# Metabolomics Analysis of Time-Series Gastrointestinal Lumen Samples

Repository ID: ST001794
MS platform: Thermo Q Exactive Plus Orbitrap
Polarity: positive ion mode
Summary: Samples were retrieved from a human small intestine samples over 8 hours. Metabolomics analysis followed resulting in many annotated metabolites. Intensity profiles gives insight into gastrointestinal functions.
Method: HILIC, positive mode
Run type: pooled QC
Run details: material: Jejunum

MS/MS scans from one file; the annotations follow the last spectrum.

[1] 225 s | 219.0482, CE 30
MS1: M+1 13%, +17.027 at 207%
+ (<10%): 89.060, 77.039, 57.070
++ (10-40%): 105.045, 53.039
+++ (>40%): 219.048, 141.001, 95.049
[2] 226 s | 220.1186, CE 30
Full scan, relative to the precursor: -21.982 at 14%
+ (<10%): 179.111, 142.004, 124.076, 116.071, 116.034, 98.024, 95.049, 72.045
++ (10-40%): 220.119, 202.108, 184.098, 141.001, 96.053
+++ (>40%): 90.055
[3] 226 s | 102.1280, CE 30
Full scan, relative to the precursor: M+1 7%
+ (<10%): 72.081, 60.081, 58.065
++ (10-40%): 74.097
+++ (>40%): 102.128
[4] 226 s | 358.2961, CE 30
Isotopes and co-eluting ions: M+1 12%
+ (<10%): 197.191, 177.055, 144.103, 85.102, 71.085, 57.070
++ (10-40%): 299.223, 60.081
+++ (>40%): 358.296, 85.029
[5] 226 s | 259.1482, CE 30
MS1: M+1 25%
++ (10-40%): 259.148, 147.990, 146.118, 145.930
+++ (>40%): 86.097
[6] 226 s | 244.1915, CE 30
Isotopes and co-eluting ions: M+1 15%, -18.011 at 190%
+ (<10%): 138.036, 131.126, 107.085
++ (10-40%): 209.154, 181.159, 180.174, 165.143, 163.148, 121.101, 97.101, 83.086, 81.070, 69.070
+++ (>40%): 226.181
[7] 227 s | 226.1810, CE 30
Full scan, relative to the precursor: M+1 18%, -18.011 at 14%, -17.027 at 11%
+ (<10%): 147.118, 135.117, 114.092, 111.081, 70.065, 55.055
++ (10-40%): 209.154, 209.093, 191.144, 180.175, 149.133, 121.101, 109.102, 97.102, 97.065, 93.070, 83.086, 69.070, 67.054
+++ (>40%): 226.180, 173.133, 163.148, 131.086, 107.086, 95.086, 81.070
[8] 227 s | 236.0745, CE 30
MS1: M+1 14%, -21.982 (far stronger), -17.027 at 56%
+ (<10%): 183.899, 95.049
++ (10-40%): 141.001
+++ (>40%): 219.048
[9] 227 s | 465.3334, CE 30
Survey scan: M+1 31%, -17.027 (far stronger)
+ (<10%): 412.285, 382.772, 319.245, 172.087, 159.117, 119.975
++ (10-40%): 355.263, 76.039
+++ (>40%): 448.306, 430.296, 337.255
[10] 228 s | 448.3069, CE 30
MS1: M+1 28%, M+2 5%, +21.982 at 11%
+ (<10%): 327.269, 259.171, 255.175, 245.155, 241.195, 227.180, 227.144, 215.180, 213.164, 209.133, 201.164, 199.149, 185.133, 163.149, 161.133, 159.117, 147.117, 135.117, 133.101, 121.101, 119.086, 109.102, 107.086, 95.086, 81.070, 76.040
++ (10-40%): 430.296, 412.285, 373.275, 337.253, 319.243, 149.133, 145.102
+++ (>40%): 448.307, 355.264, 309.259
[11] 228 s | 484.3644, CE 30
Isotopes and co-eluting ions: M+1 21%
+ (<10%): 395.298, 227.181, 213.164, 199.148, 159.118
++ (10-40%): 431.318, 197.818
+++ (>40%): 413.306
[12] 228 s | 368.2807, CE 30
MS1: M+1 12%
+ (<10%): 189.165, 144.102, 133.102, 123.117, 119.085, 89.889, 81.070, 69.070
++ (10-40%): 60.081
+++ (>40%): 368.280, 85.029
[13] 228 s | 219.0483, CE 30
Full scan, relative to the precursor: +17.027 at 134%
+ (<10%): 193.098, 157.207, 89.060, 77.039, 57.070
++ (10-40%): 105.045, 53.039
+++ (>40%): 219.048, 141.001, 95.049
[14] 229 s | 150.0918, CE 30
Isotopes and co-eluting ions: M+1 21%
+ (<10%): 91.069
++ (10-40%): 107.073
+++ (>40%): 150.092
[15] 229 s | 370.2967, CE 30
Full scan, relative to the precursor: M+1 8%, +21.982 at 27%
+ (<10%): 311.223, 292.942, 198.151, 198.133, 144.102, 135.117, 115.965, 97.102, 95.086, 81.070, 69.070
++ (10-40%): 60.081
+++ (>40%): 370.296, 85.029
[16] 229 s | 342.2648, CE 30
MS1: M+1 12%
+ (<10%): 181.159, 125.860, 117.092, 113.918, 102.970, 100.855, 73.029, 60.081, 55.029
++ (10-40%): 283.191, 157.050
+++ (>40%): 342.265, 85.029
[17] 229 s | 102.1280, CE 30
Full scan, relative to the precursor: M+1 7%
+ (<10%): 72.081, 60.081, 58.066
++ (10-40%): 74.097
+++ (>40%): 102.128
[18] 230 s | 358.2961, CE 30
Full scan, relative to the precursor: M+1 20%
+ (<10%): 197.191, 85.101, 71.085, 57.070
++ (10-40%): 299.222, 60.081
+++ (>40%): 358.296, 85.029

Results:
1 (219.0482): The ion is C12H11O2S+. Likely class: Benzene and substituted derivatives. (p = 1.00).
Peaks:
53.039 = C4H5+
95.049 = C6H7O+
141.001 = C6H5O2S+ (loss of C6H6)
219.048 = precursor
2 (220.1186): C9H17NO5, seen as [M+H]+. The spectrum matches pantothenic acid, CC(C)(CO)C(O)C(=O)NCCC(=O)O (MSI level 2). Class: Organooxygen compounds.
Peaks:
72.045 = C3H6NO+
90.055 = C3H8NO2+
98.024 = C4H4NO2+
116.034 = C4H6NO3+ (piece *C(=O)NCCC(=O)O)
124.076 = C7H10NO+ (loss of C2H8O4)
184.098 = C9H14NO3+ (loss of 2 H2O)
202.108 = C9H16NO4+ (loss of H2O)
220.119 = precursor
3 (102.1280): C6H16N+; most likely C6H15N as [M+H]+. No structure assigned. Likely class: Organonitrogen compounds.
Possible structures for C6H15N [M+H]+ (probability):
Triethylamine, CCN(CC)CC (0.45)
not listed (0.55)
Peaks:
58.065 = C3H8N+ (loss of C3H8)
60.081 = C3H10N+ (loss of C3H6)
72.081 = C4H10N+ (loss of C2H6)
74.097 = C4H12N+ (loss of C2H4)
102.128 = precursor
4 (358.2961): Level 3: CAR 13:0 | C20H39NO4 | [M+H]+.
Peaks:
60.081 = C3H10N+
85.029 = C4H5O2+
197.191 = C13H25O+
299.223 = C17H31O4+ (loss of C3H9N)
358.296 = precursor
5 (259.1482): The ion is C12H23N2O2S+. Another ion of the same compound would help confirm this. (p = 0.93).
Peaks:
86.097 = C5H12N+
146.118 = C7H16NO2+
259.148 = precursor
6 (244.1915): C13H26NO3+; most likely C13H25NO3 as [M+H]+. No structure assigned. Likely class: Fatty Acyls.
Possible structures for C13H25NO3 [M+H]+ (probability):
12-formamidododecanoic acid, O=CNCCCCCCCCCCCC(=O)O (0.16)
N-Undecanoylglycine, CCCCCCCCCCC(=O)NCC(=O)O (0.09)
13-amino-13-oxotridecanoic acid, NC(=O)CCCCCCCCCCCC(=O)O (in silico) (0.03)
not listed (0.72)
Peaks:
69.070 = C5H9+
81.070 = C6H9+
83.086 = C6H11+
97.101 = C7H13+
107.085 = C8H11+
121.101 = C9H13+
163.148 = C12H19+ (loss of CH7NO3)
180.174 = C12H22N+ (loss of CH2O2 + H2O)
181.159 = C12H21O+ (loss of CH5NO2)
209.154 = C13H21O2+ (loss of H2O + NH3)
226.181 = C13H24NO2+ (loss of H2O)
7 (226.1810): The ion is C13H24NO2+.
Peaks:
55.055 = C4H7+
67.054 = C5H7+
69.070 = C5H9+
70.065 = C4H8N+
81.070 = C6H9+
83.086 = C6H11+
93.070 = C7H9+
95.086 = C7H11+
97.065 = C6H9O+
97.102 = C7H13+
107.086 = C8H11+
109.102 = C8H13+
111.081 = C7H11O+
114.092 = C6H12NO+
121.101 = C9H13+
131.086 = C10H11+ (loss of C3H13NO2)
135.117 = C10H15+ (loss of C3H9NO2)
147.118 = C11H15+ (loss of C2H9NO2)
149.133 = C11H17+ (loss of C2H7NO2)
163.148 = C12H19+ (loss of CH5NO2)
173.133 = C13H17+ (loss of 2 H2O + NH3)
180.175 = C12H22N+ (loss of CH2O2)
191.144 = C13H19O+ (loss of H2O + NH3)
209.154 = C13H21O2+ (loss of NH3)
226.180 = precursor
8 (236.0745): Diphenylsulfone, O=S(=O)(c1ccccc1)c1ccccc1; C12H10O2S, [M+NH4]+. No standard was run. Likely class: Benzene and substituted derivatives. (p = 0.95).
Possible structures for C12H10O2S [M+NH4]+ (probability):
Diphenylsulfone, O=S(=O)(c1ccccc1)c1ccccc1 (0.95)
not listed (0.05)
Peaks:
95.049 = C6H7O+
141.001 = C6H5O2S+ (piece *S(=O)(=O)c1ccccc1)
219.048 = C12H11O2S+ (loss of NH3)
9 (465.3334): C26H45N2O5+; most likely C26H41NO5 as [M+NH4]+. No structure assigned. Likely class: Steroids and steroid derivatives. (p = 0.99).
Possible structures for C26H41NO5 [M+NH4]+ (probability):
7-oxo-glycolithocholate, CC(CCC(=O)NCC(=O)O)C1CCC2C3C(=O)CC4CC(O)CCC4(C)C3CCC12C (0.49)
CC(CCC(=O)NCC(=O)O)C1CCC2C3CCC4CC(O)CCC4(C)C3CC(=O)C12C (in silico) (0.04)
not listed (0.47)
Peaks:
76.039 = C2H6NO2+
159.117 = C12H15+
355.263 = C24H35O2+
412.285 = C26H38NO3+ (loss of 2 H2O + NH3)
430.296 = C26H40NO4+ (loss of H2O + NH3)
448.306 = C26H42NO5+ (loss of NH3)
10 (448.3069): The ion is C26H42NO5+. Likely class: Steroids and steroid derivatives. (p = 1.00).
Peaks:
76.040 = C2H6NO2+
95.086 = C7H11+
107.086 = C8H11+
109.102 = C8H13+
121.101 = C9H13+
145.102 = C11H13+
147.117 = C11H15+
149.133 = C11H17+
159.117 = C12H15+
161.133 = C12H17+
199.149 = C15H19+
201.164 = C15H21+
213.164 = C16H21+
215.180 = C16H23+
227.144 = C16H19O+
227.180 = C17H23+
245.155 = C16H21O2+
309.259 = C23H33+
319.243 = C24H31+
337.253 = C24H33O+
355.264 = C24H35O2+ (loss of C2H7NO3)
373.275 = C24H37O3+ (loss of C2H5NO2)
412.285 = C26H38NO3+ (loss of 2 H2O)
430.296 = C26H40NO4+ (loss of H2O)
448.307 = precursor
11 (484.3644): [M+NH4]+ of C27H46O6: CC(CCCC(CO)C(=O)O)C1CCC2C3C(O)CC4CC(O)CCC4(C)C3CC(O)C12C, or an isomer much like it. Likely class: Steroids and steroid derivatives.
Possible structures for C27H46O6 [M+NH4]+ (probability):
CC(CCC(O)C(C)C(=O)O)C1CCC2C3C(O)CC4CC(O)CCC4(C)C3CC(O)C12C (0.24)
CC(CCCC(CO)C(=O)O)C1CCC2C3C(O)CC4CC(O)CCC4(C)C3CC(O)C12C (0.13)
CC(CC(O)CC(C)C1CCC2C3C(O)CC4CC(O)CCC4(C)C3CC(O)C12C)C(=O)O (0.04)
CC(CCCC(C)C1CCC2C3C(O)CC4CC(O)C(O)CC4(C)C3CC(O)C12C)C(=O)O (0.03)
not listed (0.56)
Peaks:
227.181 = C17H23+
413.306 = C27H41O3+ (loss of H9NO3)
12 (368.2807): The ion is C21H38NO4+. Likely class: Fatty Acyls.
Peaks:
60.081 = C3H10N+
85.029 = C4H5O2+
368.280 = precursor
13 (219.0483): C12H11O2S+; most likely C12H10O2S as [M+H]+. No structure assigned. Likely class: Benzene and substituted derivatives. (p = 1.00).
Possible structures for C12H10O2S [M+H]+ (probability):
Diphenylsulfone, O=S(=O)(c1ccccc1)c1ccccc1 (0.45)
not listed (0.55)
Peaks:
53.039 = C4H5+
95.049 = C6H7O+
141.001 = C6H5O2S+ (loss of C6H6)
219.048 = precursor
14 (150.0918): The ion is C9H12NO+.
Peaks:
107.073 = C7H9N+•
150.092 = precursor
15 (370.2967): Fragments are those of a acylcarnitine. Mass fits CAR 14:1, C21H39NO4, as [M+H]+.
Peaks:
60.081 = C3H10N+
85.029 = C4H5O2+
311.223 = C18H31O4+ (loss of C3H9N)
370.296 = precursor
16 (342.2648): Fragments are those of a acylcarnitine. Mass fits CAR 12:1, C19H35NO4, as [M+H]+.
Peaks:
60.081 = C3H10N+
85.029 = C4H5O2+
157.050 = C7H9O4+
181.159 = C12H21O+
283.191 = C16H27O4+ (loss of C3H9N)
342.265 = precursor
17 (102.1280): C6H16N+; most likely C6H15N as [M+H]+. No structure assigned. Likely class: Organonitrogen compounds.
Possible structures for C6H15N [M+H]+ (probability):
Triethylamine, CCN(CC)CC (0.45)
not listed (0.55)
Peaks:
58.066 = C3H8N+ (loss of C3H8)
60.081 = C3H10N+ (loss of C3H6)
72.081 = C4H10N+ (loss of C2H6)
74.097 = C4H12N+ (loss of C2H4)
102.128 = precursor
18 (358.2961): CAR 13:0, C20H39NO4, [M+H]+; acylcarnitine by its class-specific fragments. The spectrum gives chain length, not branching or attachment site.
Peaks:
60.081 = C3H10N+
85.029 = C4H5O2+
197.191 = C13H25O+
299.222 = C17H31O4+ (loss of C3H9N)
358.296 = precursor
